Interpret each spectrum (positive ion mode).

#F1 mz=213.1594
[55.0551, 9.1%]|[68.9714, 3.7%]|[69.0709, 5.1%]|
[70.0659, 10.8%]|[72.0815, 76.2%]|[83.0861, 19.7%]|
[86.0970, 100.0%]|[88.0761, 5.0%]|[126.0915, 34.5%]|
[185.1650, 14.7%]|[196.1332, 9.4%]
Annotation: Ion formula C11H21N2O2+; adduct and structure open. Retention 2.8 min.
Peaks: 55.0551: C4H7+ (loss of C7H14N2O2) | 69.0709: C5H9+ (loss of C6H12N2O2) | 70.0659: C4H8N+ (loss of C7H13NO2) | 72.0815: C4H10N+ (loss of C7H11NO2) | 83.0861: C6H11+ (loss of C5H10N2O2) | 86.0970: C5H12N+ (loss of C6H9NO2) | 88.0761: C4H10NO+ (loss of C7H11NO) | 126.0915: C7H12NO+ (loss of C4H9NO) | 185.1650: C10H21N2O+ (loss of CO) | 196.1332: C11H18NO2+ (loss of NH3)

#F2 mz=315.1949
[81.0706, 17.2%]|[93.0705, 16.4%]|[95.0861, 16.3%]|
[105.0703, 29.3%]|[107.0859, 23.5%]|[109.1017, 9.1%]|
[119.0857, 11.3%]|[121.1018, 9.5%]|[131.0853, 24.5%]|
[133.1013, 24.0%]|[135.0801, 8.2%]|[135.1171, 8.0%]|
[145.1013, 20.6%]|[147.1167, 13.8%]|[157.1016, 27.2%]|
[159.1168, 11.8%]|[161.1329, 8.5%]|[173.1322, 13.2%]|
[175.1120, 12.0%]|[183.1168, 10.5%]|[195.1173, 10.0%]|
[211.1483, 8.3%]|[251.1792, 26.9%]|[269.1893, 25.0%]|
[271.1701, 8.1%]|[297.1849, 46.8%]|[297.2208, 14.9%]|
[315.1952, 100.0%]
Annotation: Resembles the [M+H-H2O]+ spectrum of a known compound (C=C1CCC2C(C)(C(=O)O)CCCC2(C)C1CCC(=CCO)CO, m/z 319.2268); the precursor differs by -H4. Ion formula C20H27O3+. Treat the relationship as a lead only. Retention 3.8 min.
Peaks: 81.0706: C6H9+ | 93.0705: C7H9+ | 95.0861: C7H11+ | 105.0703: C8H9+ | 107.0859: C8H11+ | 109.1017: C8H13+ | 119.0857: C9H11+ (loss of C11H16O3) | 121.1018: C9H13+ (loss of C11H14O3) | 131.0853: C10H11+ (loss of C10H16O3) | 133.1013: C10H13+ (loss of C10H14O3) | 135.0801: C9H11O+ (loss of C11H16O2) | 135.1171: C10H15+ (loss of C10H12O3) | 145.1013: C11H13+ (loss of C9H14O3) | 147.1167: C11H15+ (loss of C9H12O3) | 157.1016: C12H13+ (loss of C8H14O3) | 159.1168: C12H15+ (loss of C8H12O3) | 161.1329: C12H17+ (loss of C8H10O3) | 173.1322: C13H17+ (loss of C7H10O3) | 183.1168: C14H15+ (loss of C6H12O3) | 195.1173: C15H15+ (loss of C5H12O3) | 211.1483: C16H19+ (loss of C4H8O3) | 251.1792: C19H23+ (loss of CH2O2 + H2O) | 297.1849: C20H25O2+ (loss of H2O) | 315.1952: C20H27O3+ (precursor)

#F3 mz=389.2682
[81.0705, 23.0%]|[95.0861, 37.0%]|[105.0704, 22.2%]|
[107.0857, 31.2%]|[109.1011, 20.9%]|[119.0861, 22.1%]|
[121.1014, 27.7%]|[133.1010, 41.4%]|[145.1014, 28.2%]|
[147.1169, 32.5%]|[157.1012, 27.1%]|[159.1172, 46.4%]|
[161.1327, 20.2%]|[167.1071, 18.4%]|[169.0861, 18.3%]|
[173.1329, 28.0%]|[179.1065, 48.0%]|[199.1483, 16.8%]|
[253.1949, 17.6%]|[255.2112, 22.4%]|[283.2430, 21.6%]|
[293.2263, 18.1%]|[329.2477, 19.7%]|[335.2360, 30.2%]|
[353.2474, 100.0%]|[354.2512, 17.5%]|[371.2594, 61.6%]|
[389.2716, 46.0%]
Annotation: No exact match. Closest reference: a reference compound, CC(C(O)CC(=O)O)C1CCC2C3C(O)CC4CC(O)CCC4(C)C3CCC12C ([M+H-H2O]+ 391.2843), shifted by -2.0157 (-H2). Ion formula C24H37O4+. Treat the relationship as a lead only. Retention 3.9 min.
Peaks: 95.0861: C7H11+ | 105.0704: C8H9+ | 107.0857: C8H11+ | 109.1011: C8H13+ | 119.0861: C9H11+ | 121.1014: C9H13+ | 133.1010: C10H13+ | 145.1014: C11H13+ | 147.1169: C11H15+ | 157.1012: C12H13+ | 159.1172: C12H15+ | 161.1327: C12H17+ | 167.1071: C10H15O2+ | 169.0861: C9H13O3+ | 173.1329: C13H17+ | 179.1065: C11H15O2+ | 199.1483: C15H19+ (loss of C9H18O4) | 253.1949: C19H25+ (loss of C5H12O4) | 255.2112: C19H27+ (loss of C5H10O4) | 283.2430: C21H31+ (loss of C3H6O4) | 293.2263: C22H29+ (loss of C2H8O4) | 353.2474: C24H33O2+ (loss of 2 H2O) | 371.2594: C24H35O3+ (loss of H2O) | 389.2716: C24H37O4+ (precursor)

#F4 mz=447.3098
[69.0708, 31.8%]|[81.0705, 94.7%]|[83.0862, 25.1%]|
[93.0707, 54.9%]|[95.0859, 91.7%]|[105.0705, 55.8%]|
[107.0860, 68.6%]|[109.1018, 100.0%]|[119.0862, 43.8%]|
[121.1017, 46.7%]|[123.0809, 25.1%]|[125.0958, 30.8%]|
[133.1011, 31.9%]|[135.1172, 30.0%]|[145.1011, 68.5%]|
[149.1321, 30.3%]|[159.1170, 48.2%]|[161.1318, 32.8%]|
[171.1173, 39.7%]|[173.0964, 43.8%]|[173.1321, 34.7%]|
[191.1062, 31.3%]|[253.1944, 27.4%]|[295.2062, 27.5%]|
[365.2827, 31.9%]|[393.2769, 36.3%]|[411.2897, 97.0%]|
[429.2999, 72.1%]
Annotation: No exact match. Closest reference: cholic acid, CC(CCC(=O)O)C1CCC2C3C(O)CC4CC(O)CCC4(C)C3CC(O)C12C ([M+H-H2O]+ 391.2843), shifted by +56.0262 (+C3H4O). Ion formula C27H43O5+. Treat the relationship as a lead only. Retention 4.4 min.
Peaks: 69.0708: C5H9+ | 81.0705: C6H9+ | 83.0862: C6H11+ | 93.0707: C7H9+ | 95.0859: C7H11+ | 105.0705: C8H9+ | 107.0860: C8H11+ | 109.1018: C8H13+ | 119.0862: C9H11+ | 121.1017: C9H13+ | 123.0809: C8H11O+ | 125.0958: C8H13O+ | 133.1011: C10H13+ | 135.1172: C10H15+ | 145.1011: C11H13+ | 149.1321: C11H17+ | 159.1170: C12H15+ | 161.1318: C12H17+ | 171.1173: C13H15+ | 173.0964: C12H13O+ | 173.1321: C13H17+ | 411.2897: C27H39O3+ (loss of 2 H2O) | 429.2999: C27H41O4+ (loss of H2O)

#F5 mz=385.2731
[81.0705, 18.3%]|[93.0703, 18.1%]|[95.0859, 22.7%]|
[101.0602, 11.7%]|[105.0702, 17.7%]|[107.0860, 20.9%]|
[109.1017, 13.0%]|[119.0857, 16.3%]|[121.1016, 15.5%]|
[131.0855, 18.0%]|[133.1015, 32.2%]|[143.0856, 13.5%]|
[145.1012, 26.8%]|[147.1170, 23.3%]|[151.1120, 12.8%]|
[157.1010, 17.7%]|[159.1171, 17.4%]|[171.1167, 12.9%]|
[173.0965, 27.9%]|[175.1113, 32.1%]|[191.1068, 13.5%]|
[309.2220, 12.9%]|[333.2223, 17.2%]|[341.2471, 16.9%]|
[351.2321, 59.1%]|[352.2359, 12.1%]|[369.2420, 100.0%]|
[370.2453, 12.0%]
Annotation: Best ion formula, uncertain: C25H37O3+. Retention 4.6 min.
Peaks: 81.0705: C6H9+ | 93.0703: C7H9+ | 95.0859: C7H11+ | 101.0602: C5H9O2+ | 105.0702: C8H9+ | 107.0860: C8H11+ | 109.1017: C8H13+ | 119.0857: C9H11+ | 121.1016: C9H13+ | 131.0855: C10H11+ | 133.1015: C10H13+ | 143.0856: C11H11+ | 145.1012: C11H13+ | 147.1170: C11H15+ | 151.1120: C10H15O+ | 157.1010: C12H13+ | 159.1171: C12H15+ | 171.1167: C13H15+ | 173.0965: C12H13O+ | 175.1113: C12H15O+ | 191.1068: C12H15O2+ (loss of C13H22O) | 309.2220: C22H29O+ (loss of C3H8O2) | 333.2223: C24H29O+ (loss of CH8O2) | 341.2471: C23H33O2+ (loss of C2H4O) | 351.2321: C24H31O2+ (loss of CH6O) | 369.2420: C24H33O3+ (loss of CH4)

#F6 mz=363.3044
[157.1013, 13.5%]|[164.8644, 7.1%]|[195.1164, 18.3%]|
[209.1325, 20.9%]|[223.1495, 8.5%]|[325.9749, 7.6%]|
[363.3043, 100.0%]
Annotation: Ion formula C27H39+; adduct and structure open. Retention 6.8 min.
Peaks: 157.1013: C12H13+ | 195.1164: C15H15+ (loss of C12H24) | 209.1325: C16H17+ (loss of C11H22) | 223.1495: C17H19+ (loss of C10H20) | 363.3043: C27H39+ (precursor)

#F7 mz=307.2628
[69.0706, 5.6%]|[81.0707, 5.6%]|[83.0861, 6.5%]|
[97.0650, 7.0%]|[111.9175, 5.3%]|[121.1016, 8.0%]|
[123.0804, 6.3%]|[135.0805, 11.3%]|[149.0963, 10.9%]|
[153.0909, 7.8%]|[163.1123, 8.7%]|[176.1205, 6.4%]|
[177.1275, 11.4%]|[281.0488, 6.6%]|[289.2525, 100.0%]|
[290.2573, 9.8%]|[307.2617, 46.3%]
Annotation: Ion C20H35O2+, likely [M+H]+ of C20H34O2; structure open. Retention 7.0 min.
Peaks: 69.0706: C5H9+ | 81.0707: C6H9+ | 83.0861: C6H11+ | 97.0650: C6H9O+ | 121.1016: C9H13+ (loss of C11H22O2) | 123.0804: C8H11O+ (loss of C12H24O) | 135.0805: C9H11O+ (loss of C11H24O) | 149.0963: C10H13O+ (loss of C10H22O) | 153.0909: C9H13O2+ (loss of C11H22) | 163.1123: C11H15O+ (loss of C9H20O) | 177.1275: C12H17O+ (loss of C8H18O) | 289.2525: C20H33O+ (loss of H2O) | 307.2617: C20H35O2+ (precursor)

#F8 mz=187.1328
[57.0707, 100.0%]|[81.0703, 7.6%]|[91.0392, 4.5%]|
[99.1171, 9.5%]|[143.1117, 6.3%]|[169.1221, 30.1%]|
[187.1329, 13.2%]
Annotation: Ion C10H19O3+, likely [M+H]+ of C10H18O3; structure open. Retention 7.1 min.
Peaks: 57.0707: C4H9+ (loss of C6H10O3) | 81.0703: C6H9+ (loss of C4H10O3) | 91.0392: C3H7O3+ (loss of C7H12) | 99.1171: C7H15+ (loss of C3H4O3) | 169.1221: C10H17O2+ (loss of H2O) | 187.1329: C10H19O3+ (precursor)

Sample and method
Source: Rattus norvegicus
Acquired on: Q Exactive
Strain: Sprague Dawley
Sleep: ad libitum
Time: time point 4
Latitude and longitude as deposited: 42.06 N, 87.67 W
Extract: methanol-water methanol-water (1:1)
Material: feces
Treatment: prebiotic diet (GOS and polydextrose)
Method: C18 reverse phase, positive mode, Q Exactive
Study: ONR Primary - Stool and Plasma
Repository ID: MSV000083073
